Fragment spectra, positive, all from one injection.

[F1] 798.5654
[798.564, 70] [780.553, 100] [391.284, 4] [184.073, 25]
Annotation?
Ion C44H81NO9P+, likely [M+H]+ of C44H80NO9P; structure open. Class: Glycerophospholipids. Elutes at 5.0 min.
Assigned peaks: m/z 798.564 C44H81NO9P+ precursor; m/z 780.553 C44H79NO8P+ loss of H2O; m/z 184.073 C5H15NO4P+

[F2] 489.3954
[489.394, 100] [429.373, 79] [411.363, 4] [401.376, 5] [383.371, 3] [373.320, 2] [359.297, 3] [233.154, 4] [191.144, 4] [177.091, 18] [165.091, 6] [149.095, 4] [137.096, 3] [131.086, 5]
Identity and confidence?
The ion is C31H53O4+. Elutes at 5.8 min.
Assigned peaks: m/z 489.394 C31H53O4+ precursor; m/z 429.373 C29H49O2+ loss of C2H4O2; m/z 411.363 C29H47O+ loss of C2H6O3; m/z 233.154 C15H21O2+; m/z 191.144 C13H19O+; m/z 177.091 C11H13O2+; m/z 165.091 C10H13O2+; m/z 137.096 C9H13O+; m/z 131.086 C10H11+

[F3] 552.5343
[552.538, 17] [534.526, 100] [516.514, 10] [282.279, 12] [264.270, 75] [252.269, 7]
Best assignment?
[M+H]+ of Cer 18:1;O2/17:0, C35H69NO3 (rule-based lipid annotation). Double-bond positions are not determined. Elutes at 7.3 min.
Assigned peaks: m/z 552.538 C35H70NO3+ precursor; m/z 534.526 C35H68NO2+ loss of H2O; m/z 516.514 C35H66NO+ loss of 2 H2O; m/z 282.279 C18H36NO+; m/z 264.270 C18H34N+; m/z 252.269 C17H34N+

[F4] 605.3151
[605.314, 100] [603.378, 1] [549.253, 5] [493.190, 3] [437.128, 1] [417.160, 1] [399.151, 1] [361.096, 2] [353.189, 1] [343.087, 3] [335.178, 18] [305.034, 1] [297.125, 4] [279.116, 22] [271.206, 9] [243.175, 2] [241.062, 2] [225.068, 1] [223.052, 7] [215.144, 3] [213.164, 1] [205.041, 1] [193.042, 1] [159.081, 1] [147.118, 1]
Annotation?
Formula C33H50O6P2, ion [M+H]+. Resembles Bis (2,4-di-tert-butylphenyl) pentaerythritol diphosphite (CC(C)(C)c1ccc(OP2OCC3(CO2)COP(Oc2ccc(C(C)(C)C)cc2C(C)(C)C)OC3)c(C(C)(C)C)c1) but not peak for peak; possibly an isomer. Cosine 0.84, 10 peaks. Elutes at 7.3 min.
Assigned peaks: m/z 605.314 C33H51O6P2+ precursor; m/z 335.178 C19H28O3P+; m/z 279.116 C15H20O3P+; m/z 271.206 C19H27O+; m/z 243.175 C17H23O+; m/z 223.052 C11H12O3P+; m/z 215.144 C15H19O+; m/z 213.164 C16H21+; m/z 159.081 C11H11O+

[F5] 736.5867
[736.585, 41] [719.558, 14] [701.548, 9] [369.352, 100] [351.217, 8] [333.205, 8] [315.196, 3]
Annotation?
Ion C47H78NO5+, likely [M+NH4]+ of C47H74O5; structure open. Class: Steroids and steroid derivatives. Elutes at 7.7 min.
Assigned peaks: m/z 736.585 C47H78NO5+ precursor; m/z 369.352 C27H45+; m/z 351.217 C20H31O5+; m/z 333.205 C20H29O4+

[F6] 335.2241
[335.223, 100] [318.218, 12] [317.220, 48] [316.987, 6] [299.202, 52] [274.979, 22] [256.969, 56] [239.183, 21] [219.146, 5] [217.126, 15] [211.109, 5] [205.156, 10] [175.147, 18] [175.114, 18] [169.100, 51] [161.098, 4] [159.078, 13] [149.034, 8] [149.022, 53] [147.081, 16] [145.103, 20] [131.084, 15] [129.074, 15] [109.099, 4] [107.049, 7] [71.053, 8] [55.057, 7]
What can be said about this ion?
Not annotated. Elutes at 7.7 min.

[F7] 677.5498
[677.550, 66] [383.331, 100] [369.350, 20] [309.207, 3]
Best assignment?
Ion formula probably C45H73O4+. Class: Steroids and steroid derivatives. Elutes at 7.7 min.
Assigned peaks: m/z 677.550 C45H73O4+ precursor; m/z 383.331 C27H43O+; m/z 369.350 C27H45+

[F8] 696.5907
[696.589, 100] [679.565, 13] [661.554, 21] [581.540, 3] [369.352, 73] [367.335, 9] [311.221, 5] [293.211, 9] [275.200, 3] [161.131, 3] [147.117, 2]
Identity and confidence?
Best formula C43H79NO4 as [M+Na]+; not identified further. Elutes at 8.1 min.
Assigned peaks: m/z 696.589 C43H79NNaO4+ precursor; m/z 679.565 C43H76NaO4+ loss of NH3; m/z 293.211 C18H29O3+

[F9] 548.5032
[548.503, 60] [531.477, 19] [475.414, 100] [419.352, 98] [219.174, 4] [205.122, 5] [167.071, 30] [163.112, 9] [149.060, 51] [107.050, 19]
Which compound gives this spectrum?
The ion is C35H66NO3+. Elutes at 8.2 min.
Assigned peaks: m/z 548.503 C35H66NO3+ precursor; m/z 531.477 C35H63O3+ loss of NH3; m/z 475.414 C31H55O3+ loss of C4H11N; m/z 419.352 C27H47O3+ loss of C8H19N; m/z 219.174 C15H23O+; m/z 205.122 C13H17O2+; m/z 167.071 C9H11O3+; m/z 163.112 C11H15O+; m/z 149.060 C9H9O2+; m/z 107.050 C7H7O+

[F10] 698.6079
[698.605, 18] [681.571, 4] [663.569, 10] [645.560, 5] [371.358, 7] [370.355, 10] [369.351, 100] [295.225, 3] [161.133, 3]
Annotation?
Ion C45H80NO4+, likely [M+NH4]+ of C45H76O4; structure open. Class: Steroids and steroid derivatives. Elutes at 8.8 min.
Assigned peaks: m/z 698.605 C45H80NO4+ precursor; m/z 663.569 C45H75O3+ loss of H2O + NH3; m/z 645.560 C45H73O2+ loss of 2 H2O + NH3; m/z 369.351 C27H45+

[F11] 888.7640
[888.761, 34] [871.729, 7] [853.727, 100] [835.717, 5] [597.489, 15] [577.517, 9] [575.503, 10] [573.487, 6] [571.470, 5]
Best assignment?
Ion C55H102NO7+, likely [M+NH4]+ of C55H98O7; structure open. Elutes at 9.2 min.
Assigned peaks: m/z 888.761 C55H102NO7+ precursor; m/z 853.727 C55H97O6+ loss of H2O + NH3; m/z 835.717 C55H95O5+ loss of 2 H2O + NH3; m/z 575.503 C37H67O4+; m/z 573.487 C37H65O4+; m/z 571.470 C37H63O4+

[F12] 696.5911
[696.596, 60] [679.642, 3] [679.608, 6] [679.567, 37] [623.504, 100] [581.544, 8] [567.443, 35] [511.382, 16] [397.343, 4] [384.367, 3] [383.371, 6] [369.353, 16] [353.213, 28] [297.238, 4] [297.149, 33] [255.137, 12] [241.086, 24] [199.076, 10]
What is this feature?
Ion formula probably C45H78NO4+. Elutes at 9.7 min.
Assigned peaks: m/z 696.596 C45H78NO4+ precursor; m/z 679.567 C45H75O4+ loss of NH3; m/z 623.504 C41H67O4+ loss of C4H11N; m/z 567.443 C37H59O4+ loss of C8H19N; m/z 511.382 C33H51O4+ loss of C12H27N; m/z 369.353 C27H45+; m/z 353.213 C23H29O3+; m/z 297.149 C19H21O3+; m/z 255.137 C17H19O2+; m/z 241.086 C15H13O3+; m/z 199.076 C13H11O2+

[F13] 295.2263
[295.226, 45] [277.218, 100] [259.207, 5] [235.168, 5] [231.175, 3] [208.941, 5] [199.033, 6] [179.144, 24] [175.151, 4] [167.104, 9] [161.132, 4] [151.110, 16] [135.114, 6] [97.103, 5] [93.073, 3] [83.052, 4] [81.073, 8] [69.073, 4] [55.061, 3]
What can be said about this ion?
Ion C18H31O3+, likely [M+H]+ of C18H30O3; structure open. Elutes at 9.8 min.
Assigned peaks: m/z 295.226 C18H31O3+ precursor; m/z 277.218 C18H29O2+ loss of H2O; m/z 259.207 C18H27O+ loss of 2 H2O; m/z 179.144 C12H19O+ loss of C6H12O2

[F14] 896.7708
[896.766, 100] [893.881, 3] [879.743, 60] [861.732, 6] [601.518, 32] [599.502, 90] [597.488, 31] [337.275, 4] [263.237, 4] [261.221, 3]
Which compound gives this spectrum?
Lipid: TG 54:6 (C57H98O6, [M+NH4]+). Elutes at 10.1 min.
Assigned peaks: m/z 896.766 C57H102NO6+ precursor; m/z 879.743 C57H99O6+ loss of NH3; m/z 861.732 C57H97O5+ loss of H2O + NH3; m/z 601.518 C39H69O4+; m/z 599.502 C39H67O4+; m/z 597.488 C39H65O4+; m/z 337.275 C21H37O3+; m/z 263.237 C18H31O+

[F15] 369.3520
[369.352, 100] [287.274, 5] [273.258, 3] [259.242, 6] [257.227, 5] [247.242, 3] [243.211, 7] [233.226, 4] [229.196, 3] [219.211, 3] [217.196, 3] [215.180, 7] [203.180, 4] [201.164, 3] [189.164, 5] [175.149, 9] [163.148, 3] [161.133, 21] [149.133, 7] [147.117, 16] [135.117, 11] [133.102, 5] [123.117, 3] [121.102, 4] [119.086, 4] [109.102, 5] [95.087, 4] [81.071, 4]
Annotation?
The ion is C27H45+. Elutes at 11.1 min.
Assigned peaks: m/z 369.352 C27H45+ precursor; m/z 287.274 C21H35+ loss of C6H10; m/z 273.258 C20H33+ loss of C7H12; m/z 259.242 C19H31+ loss of C8H14; m/z 257.227 C19H29+ loss of C8H16; m/z 247.242 C18H31+ loss of C9H14; m/z 243.211 C18H27+ loss of C9H18; m/z 233.226 C17H29+ loss of C10H16; m/z 229.196 C17H25+ loss of C10H20; m/z 219.211 C16H27+ loss of C11H18; m/z 217.196 C16H25+ loss of C11H20; m/z 215.180 C16H23+ loss of C11H22; m/z 203.180 C15H23+ loss of C12H22; m/z 201.164 C15H21+ loss of C12H24; m/z 189.164 C14H21+ loss of C13H24; m/z 175.149 C13H19+ loss of C14H26; m/z 163.148 C12H19+; m/z 161.133 C12H17+; m/z 149.133 C11H17+; m/z 147.117 C11H15+; m/z 135.117 C10H15+; m/z 133.102 C10H13+; m/z 123.117 C9H15+; m/z 121.102 C9H13+; m/z 119.086 C9H11+; m/z 109.102 C8H13+

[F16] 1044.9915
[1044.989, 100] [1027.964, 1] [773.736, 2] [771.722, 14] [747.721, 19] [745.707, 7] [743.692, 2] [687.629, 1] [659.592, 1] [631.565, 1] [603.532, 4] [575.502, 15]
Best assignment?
Ion C67H130NO6+, likely [M+NH4]+ of C67H126O6; structure open. Class: Glycerolipids. Elutes at 12.4 min.
Assigned peaks: m/z 1044.989 C67H130NO6+ precursor; m/z 1027.964 C67H127O6+ loss of NH3; m/z 773.736 C51H97O4+; m/z 771.722 C51H95O4+; m/z 747.721 C49H95O4+; m/z 745.707 C49H93O4+; m/z 743.692 C49H91O4+; m/z 631.565 C41H75O4+; m/z 575.502 C37H67O4+

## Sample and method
Species: Rattus norvegicus
Sample metadata: genotype: high capacity runner; material: plasma; feeding state: Fed; treatment: caloric restriction 40%; method: reversed phase LC-QTOF; time: 52 weeks of diet
Dataset: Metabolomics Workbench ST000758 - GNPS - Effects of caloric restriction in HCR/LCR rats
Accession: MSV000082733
